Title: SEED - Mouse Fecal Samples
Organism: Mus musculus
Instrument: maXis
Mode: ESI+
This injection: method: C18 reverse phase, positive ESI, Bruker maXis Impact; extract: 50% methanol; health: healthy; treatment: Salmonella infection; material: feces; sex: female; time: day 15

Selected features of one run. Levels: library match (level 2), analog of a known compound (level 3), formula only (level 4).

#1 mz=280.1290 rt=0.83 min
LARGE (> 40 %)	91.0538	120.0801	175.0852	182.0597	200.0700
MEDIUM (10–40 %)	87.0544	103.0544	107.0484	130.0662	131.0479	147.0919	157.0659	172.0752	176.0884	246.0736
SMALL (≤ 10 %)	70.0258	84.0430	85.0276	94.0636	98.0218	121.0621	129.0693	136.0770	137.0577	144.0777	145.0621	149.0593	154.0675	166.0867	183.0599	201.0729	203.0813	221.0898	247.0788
Tentative: asparaginyl-phenylalanine (C13H17N3O4, [M+H]+), C(N)(CC(N)=O)C(=O)NC(Cc1ccccc1)C(=O)O, or a close isomer. Belongs to Organic acids and derivatives > Carboxylic acids and derivatives.
Fragment ions: 203.0813 C11H11N2O2+ loss of C2H7NO2 | 200.0700 C12H10NO2+ loss of CH8N2O2 | 182.0597 C12H8NO+ loss of CH10N2O3 | 175.0852 C10H11N2O+ | 172.0752 C11H10NO+ | 149.0593 C9H9O2+ | 147.0919 C9H11N2+ | 131.0479 C9H7O+ | 120.0801 C8H10N+ | 107.0484 C7H7O+ | 103.0544 C8H7+ | 91.0538 C7H7+ | 87.0544 C3H7N2O+

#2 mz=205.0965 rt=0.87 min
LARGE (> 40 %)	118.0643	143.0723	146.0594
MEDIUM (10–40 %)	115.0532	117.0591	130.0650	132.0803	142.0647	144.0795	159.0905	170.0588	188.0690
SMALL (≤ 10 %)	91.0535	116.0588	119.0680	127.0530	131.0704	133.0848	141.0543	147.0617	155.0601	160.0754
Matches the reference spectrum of Tryptophan. Formula C11H12N2O2, ion [M+H]+, structure NC(Cc1c[nH]c2ccccc12)C(=O)O. Compound class: Organoheterocyclic compounds / Indoles and derivatives.
Fragment ions: 188.0690 C11H10NO2+ loss of NH3 | 170.0588 C11H8NO+ loss of H2O + NH3 | 159.0905 C10H11N2+ tryptophan immonium | 146.0594 C9H8NO+ loss of C2H5NO | 144.0795 C10H10N+ loss of CH3NO2 | 143.0723 C10H9N+• | 142.0647 C10H8N+ loss of CH5NO2 | 132.0803 C9H10N+ loss of C2H3NO2 | 130.0650 C9H8N+ indolylmethyl (quinolinium) | 127.0530 C10H7+ loss of CH6N2O2 | 118.0643 C8H8N+ loss of C3H5NO2 | 115.0532 C9H7+ loss of C2H6N2O2 | 91.0535 C7H7+

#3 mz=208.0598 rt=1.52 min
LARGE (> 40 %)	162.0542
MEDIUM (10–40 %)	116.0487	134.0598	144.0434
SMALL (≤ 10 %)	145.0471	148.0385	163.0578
Ion C10H10NO4+, likely [M+H]+ of C10H9NO4; structure open. Likely class: Indoles and derivatives.
Fragment ions: 162.0542 C9H8NO2+ loss of CH2O2 | 148.0385 C8H6NO2+ loss of C2H4O2 | 144.0434 C9H6NO+ loss of CH2O2 + H2O | 134.0598 C8H8NO+ loss of C2H2O3 | 116.0487 C8H6N+ loss of C2H4O4
Candidates for C10H9NO4 [M+H]+, with the chance of each: 2-(7-hydroxy-2-oxo-1,3-dihydroindol-3-yl)acetic acid, O=C(O)CC1C(=O)Nc2c(O)cccc21, p=0.14 | 2-(6-hydroxy-2-oxo-1,3-dihydroindol-3-yl)acetic acid, O=C(O)CC1C(=O)Nc2cc(O)ccc21, p=0.05 | 2-(5-hydroxy-2-oxo-1,3-dihydroindol-3-yl)acetic acid, O=C(O)CC1C(=O)Nc2ccc(O)cc21 (in silico), p=0.03 | not listed, p=0.78

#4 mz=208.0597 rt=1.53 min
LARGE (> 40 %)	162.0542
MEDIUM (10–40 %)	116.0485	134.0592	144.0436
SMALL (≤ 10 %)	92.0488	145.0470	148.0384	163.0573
Ion C10H10NO4+, likely [M+H]+ of C10H9NO4; structure open. Likely class: Indoles and derivatives.
Fragment ions: 162.0542 C9H8NO2+ loss of CH2O2 | 148.0384 C8H6NO2+ loss of C2H4O2 | 144.0436 C9H6NO+ loss of CH2O2 + H2O | 134.0592 C8H8NO+ loss of C2H2O3 | 116.0485 C8H6N+ loss of C2H4O4
Candidates for C10H9NO4 [M+H]+, with the chance of each: 2-(7-hydroxy-2-oxo-1,3-dihydroindol-3-yl)acetic acid, O=C(O)CC1C(=O)Nc2c(O)cccc21, p=0.14 | 2-(6-hydroxy-2-oxo-1,3-dihydroindol-3-yl)acetic acid, O=C(O)CC1C(=O)Nc2cc(O)ccc21, p=0.05 | 2-(5-hydroxy-2-oxo-1,3-dihydroindol-3-yl)acetic acid, O=C(O)CC1C(=O)Nc2ccc(O)cc21 (in silico), p=0.03 | not listed, p=0.78

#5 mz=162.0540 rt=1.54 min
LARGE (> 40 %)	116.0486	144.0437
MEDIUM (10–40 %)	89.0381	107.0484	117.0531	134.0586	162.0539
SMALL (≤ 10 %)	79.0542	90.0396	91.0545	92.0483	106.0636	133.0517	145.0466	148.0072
Composition C9H8NO2+; not identified further. Likely class: Quinolines and derivatives.
Fragment ions: 162.0539 C9H8NO2+ precursor | 144.0437 C9H6NO+ loss of H2O | 134.0586 C8H8NO+ loss of CO | 116.0486 C8H6N+ loss of CH2O2 | 107.0484 C7H7O+ loss of C2HNO | 89.0381 C7H5+ loss of C2H3NO2 | 79.0542 C6H7+ loss of C3HNO2

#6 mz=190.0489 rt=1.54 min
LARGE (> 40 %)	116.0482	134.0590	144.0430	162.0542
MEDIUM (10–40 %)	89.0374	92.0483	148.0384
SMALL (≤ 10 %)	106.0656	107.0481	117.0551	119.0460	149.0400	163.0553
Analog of 3-Cyano-7-hydroxycoumarin (N#Cc1cc2ccc(O)cc2oc1=O); mass difference +2.0157, +H2. So [M+H]+ of C10H7NO3. Probably two more hydrogens (a reduced form); the site is not known. The link is tentative.
Fragment ions: 162.0542 C9H8NO2+ loss of CO | 144.0430 C9H6NO+ loss of CH2O2 | 134.0590 C8H8NO+ loss of C2O2 | 116.0482 C8H6N+ loss of C2H2O3 | 107.0481 C7H7O+ loss of C3HNO2 | 106.0656 C7H8N+ loss of C3O3 | 89.0374 C7H5+

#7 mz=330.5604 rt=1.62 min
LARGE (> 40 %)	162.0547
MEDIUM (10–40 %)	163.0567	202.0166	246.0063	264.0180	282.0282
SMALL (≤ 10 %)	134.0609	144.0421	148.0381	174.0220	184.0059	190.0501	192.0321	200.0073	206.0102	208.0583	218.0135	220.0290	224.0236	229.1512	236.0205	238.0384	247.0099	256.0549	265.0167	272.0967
No confident match or formula.

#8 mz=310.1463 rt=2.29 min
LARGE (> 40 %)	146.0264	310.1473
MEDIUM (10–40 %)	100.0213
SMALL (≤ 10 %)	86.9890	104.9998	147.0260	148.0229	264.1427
Formula only (level 4): C16H23NO3S, [M+H]+.
Fragment ions: 310.1473 C16H24NO3S+ precursor | 147.0260 C9H7S+ | 146.0264 C5H8NO2S+ | 104.9998 C3H5O2S+ | 100.0213 C4H6NS+

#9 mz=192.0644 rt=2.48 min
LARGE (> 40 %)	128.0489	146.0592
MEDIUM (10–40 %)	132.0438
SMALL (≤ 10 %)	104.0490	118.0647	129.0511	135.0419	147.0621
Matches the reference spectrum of (2-oxo-2,3-dihydro-1H-indol-3-yl)acetic acid. Formula C10H9NO3, ion [M+H]+, structure O=C(O)CC1C(=O)Nc2ccccc21. Belongs to Organoheterocyclic compounds > Indoles and derivatives.
Fragment ions: 146.0592 C9H8NO+ loss of CH2O2 | 132.0438 C8H6NO+ loss of C2H4O2 | 128.0489 C9H6N+ loss of CH2O2 + H2O | 118.0647 C8H8N+ loss of C2H2O3 | 104.0490 C7H6N+ loss of C3H4O3

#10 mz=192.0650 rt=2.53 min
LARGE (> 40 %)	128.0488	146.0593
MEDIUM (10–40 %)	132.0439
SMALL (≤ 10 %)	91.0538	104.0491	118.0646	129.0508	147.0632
[M+H]+ of (2-oxo-2,3-dihydro-1H-indol-3-yl)acetic acid (C10H9NO3); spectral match. O=C(O)CC1C(=O)Nc2ccccc21. Belongs to Organoheterocyclic compounds / Indoles and derivatives.
Fragment ions: 146.0593 C9H8NO+ loss of CH2O2 | 132.0439 C8H6NO+ loss of C2H4O2 | 128.0488 C9H6N+ loss of CH2O2 + H2O | 118.0646 C8H8N+ loss of C2H2O3 | 104.0491 C7H6N+ loss of C3H4O3 | 91.0538 C7H7+ benzyl/tropylium

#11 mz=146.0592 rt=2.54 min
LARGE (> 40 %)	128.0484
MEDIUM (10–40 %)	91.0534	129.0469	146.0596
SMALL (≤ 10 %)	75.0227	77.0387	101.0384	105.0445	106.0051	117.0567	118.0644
Composition C9H8NO+; not identified further. Likely class: Isoquinolines and derivatives. Possibly formed in the source.
Fragment ions: 146.0596 C9H8NO+ precursor | 128.0484 C9H6N+ loss of H2O | 118.0644 C8H8N+ loss of CO | 101.0384 C8H5+ loss of CH3NO | 91.0534 C7H7+ loss of C2HNO

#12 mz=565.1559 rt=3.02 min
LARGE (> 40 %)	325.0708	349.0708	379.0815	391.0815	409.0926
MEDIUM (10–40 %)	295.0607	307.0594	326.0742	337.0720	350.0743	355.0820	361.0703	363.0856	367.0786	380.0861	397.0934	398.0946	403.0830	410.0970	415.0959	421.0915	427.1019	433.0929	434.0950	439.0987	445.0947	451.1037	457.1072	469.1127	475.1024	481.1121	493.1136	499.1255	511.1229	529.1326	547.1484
Neutral formula C26H28O14 ([M+H]+); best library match Isoschaftoside, SMILES O=c1cc(-c2ccc(O)cc2)oc2c(C3OC(CO)C(O)C(O)C3O)c(O)c(C3OCC(O)C(O)C3O)c(O)c12. The spectrum does not separate it from O=c1cc(-c2ccc(O)cc2)oc2c(C3OC(CO)C(O)C(O)C3O)c(O)c(C3OC(CO)C(O)C3O)c(O)c12. Compound class: Flavonoids.
Fragment ions: 529.1326 C26H25O12+ loss of 2 H2O | 511.1229 C26H23O11+ loss of 3 H2O | 481.1121 C25H21O10+ loss of CH8O4 | 475.1024 C26H19O9+ loss of H10O5 | 451.1037 C17H23O14+ | 445.0947 C18H21O13+ | 439.0987 C23H19O9+ | 427.1019 C22H19O9+ | 421.0915 C23H17O8+ | 403.0830 C16H19O12+ | 367.0786 C20H15O7+ | 325.0708 C18H13O6+ | 307.0594 C18H11O5+

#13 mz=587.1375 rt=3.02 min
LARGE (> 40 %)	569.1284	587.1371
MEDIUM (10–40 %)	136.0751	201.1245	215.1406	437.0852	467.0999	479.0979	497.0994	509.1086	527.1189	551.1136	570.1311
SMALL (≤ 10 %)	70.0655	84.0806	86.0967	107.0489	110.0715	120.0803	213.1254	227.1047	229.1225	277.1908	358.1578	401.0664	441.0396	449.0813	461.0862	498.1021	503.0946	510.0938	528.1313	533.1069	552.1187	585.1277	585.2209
Best formula C22H19FN10O9 as [M+H]+; not identified further.
Fragment ions: 587.1371 C22H20FN10O9+ precursor | 569.1284 C22H18FN10O8+ loss of H2O | 552.1187 C22H18N9O9+ loss of H2FN | 551.1136 C22H16FN10O7+ loss of 2 H2O | 533.1069 C22H14FN10O6+ loss of 3 H2O | 497.0994 C19H15N9O8+• | 479.0979 C15H15N10O9+ | 467.0999 C14H15N10O9+ | 441.0396 C17H9N6O9+ | 136.0751 C8H10NO+ | 120.0803 C8H10N+ | 86.0967 C5H12N+ | 84.0806 C5H10N+ | 70.0655 C4H8N+

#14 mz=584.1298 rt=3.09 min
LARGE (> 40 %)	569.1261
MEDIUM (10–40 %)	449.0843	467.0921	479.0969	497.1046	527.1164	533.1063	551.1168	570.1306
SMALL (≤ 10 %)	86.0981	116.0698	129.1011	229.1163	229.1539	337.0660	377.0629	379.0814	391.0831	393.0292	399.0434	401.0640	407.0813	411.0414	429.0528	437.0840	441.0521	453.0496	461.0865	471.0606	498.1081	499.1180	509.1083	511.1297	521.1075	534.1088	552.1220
No annotation.

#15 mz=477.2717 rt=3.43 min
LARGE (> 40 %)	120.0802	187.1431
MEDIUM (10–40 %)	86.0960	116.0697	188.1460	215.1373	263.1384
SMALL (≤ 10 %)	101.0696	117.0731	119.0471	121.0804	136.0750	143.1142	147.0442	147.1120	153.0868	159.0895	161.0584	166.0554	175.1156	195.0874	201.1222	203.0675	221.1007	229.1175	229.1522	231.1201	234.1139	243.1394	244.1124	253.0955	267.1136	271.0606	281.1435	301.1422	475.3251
Ion C24H37N4O6+, likely [M+H]+ of C24H36N4O6; structure open.
Fragment ions: 301.1422 C18H21O4+ | 281.1435 C9H21N4O6+ | 263.1384 C14H19N2O3+ | 253.0955 C15H13N2O2+ | 229.1175 C10H17N2O4+ | 221.1007 C9H17O6+ | 215.1373 C10H19N2O3+ | 201.1222 C9H17N2O3+ | 195.0874 C8H11N4O2+ | 187.1431 C9H19N2O2+ | 161.0584 C10H9O2+ | 153.0868 C4H13N2O4+ | 147.1120 C6H15N2O2+ | 147.0442 C9H7O2+ | 136.0750 C8H10NO+ | 120.0802 C8H10N+ | 116.0697 C5H10NO2+ | 101.0696 C4H9N2O+ | 86.0960 C5H12N+
Candidates for C24H36N4O6 [M+H]+, with the chance of each: CC(C)CC(NC(=O)C(N)C(C)O)C(=O)NC(Cc1ccccc1)C(=O)N1CCCC1C(=O)O (in silico), p=0.10 | CCC(C)C(NC(=O)C(N)C(C)O)C(=O)NC(Cc1ccccc1)C(=O)N1CCCC1C(=O)O (in silico), p=0.08 | not listed, p=0.82

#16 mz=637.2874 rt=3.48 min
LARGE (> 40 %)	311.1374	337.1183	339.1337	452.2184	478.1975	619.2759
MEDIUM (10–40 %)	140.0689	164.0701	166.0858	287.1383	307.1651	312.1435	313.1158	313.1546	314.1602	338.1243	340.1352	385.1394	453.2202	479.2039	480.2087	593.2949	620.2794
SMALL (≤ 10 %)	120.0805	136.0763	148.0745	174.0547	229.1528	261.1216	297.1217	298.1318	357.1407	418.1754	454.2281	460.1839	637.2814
Ion C33H41N4O9+, likely [M+H]+ of C33H40N4O9; structure open.
Fragment ions: 637.2814 C33H41N4O9+ precursor | 619.2759 C33H39N4O8+ loss of H2O | 593.2949 C32H41N4O7+ loss of CO2 | 479.2039 C28H31O7+ | 460.1839 C26H26N3O5+ | 418.1754 C24H24N3O4+ | 385.1394 C20H21N2O6+ | 339.1337 C19H19N2O4+ | 338.1243 C19H18N2O4+• | 337.1183 C19H17N2O4+ | 313.1546 C18H21N2O3+ | 313.1158 C17H17N2O4+ | 311.1374 C18H19N2O3+ | 307.1651 C16H23N2O4+ | 298.1318 C20H16N3+ | 297.1217 C17H17N2O3+ | 287.1383 C16H19N2O3+ | 261.1216 C14H17N2O3+ | 229.1528 C11H21N2O3+ | 174.0547 C10H8NO2+ | 166.0858 C9H12NO2+ | 164.0701 C9H10NO2+ | 148.0745 C9H10NO+ | 140.0689 C5H8N4O+• | 120.0805 C8H10N+
Candidates for C33H40N4O9 [M+H]+, with the chance of each: CC1=C(CCC(=O)O)C(=Cc2[nH]c(CC3NC(=O)C(C(O)CO)=C3C)c(C)c2CCC(=O)O)N=C1C=C1NC(=O)C(C)=C1CCO (in silico), p=0.06 | Cc1c(C=O)[nH]c(Cc2[nH]c3c(c2C)C(=O)C(C(=O)O)C3c2[nH]c(CC3NC(=O)C(CO)C3C)c(C)c2CCC(=O)O)c1CCO (in silico), p=0.04 | not listed, p=0.90

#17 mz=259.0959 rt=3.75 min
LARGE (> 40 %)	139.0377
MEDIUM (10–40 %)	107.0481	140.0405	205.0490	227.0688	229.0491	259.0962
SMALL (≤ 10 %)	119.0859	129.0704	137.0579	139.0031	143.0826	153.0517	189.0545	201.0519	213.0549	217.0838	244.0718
Composition C15H15O4+; not identified further.
Fragment ions: 259.0962 C15H15O4+ precursor | 229.0491 C13H9O4+ loss of C2H6 | 227.0688 C14H11O3+ loss of CH4O | 217.0838 C13H13O3+ loss of C2H2O | 205.0490 C11H9O4+ loss of C4H6 | 189.0545 C11H9O3+ loss of C4H6O | 139.0377 C7H7O3+ | 107.0481 C7H7O+

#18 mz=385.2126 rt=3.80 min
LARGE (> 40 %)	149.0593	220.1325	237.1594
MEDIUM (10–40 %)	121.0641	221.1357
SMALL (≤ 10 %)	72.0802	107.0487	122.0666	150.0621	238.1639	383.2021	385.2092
Composition C22H29N2O4+; not identified further.
Fragment ions: 237.1594 C13H21N2O2+ | 220.1325 C13H18NO2+ | 149.0593 C9H9O2+ | 121.0641 C8H9O+ | 107.0487 C7H7O+ | 72.0802 C4H10N+
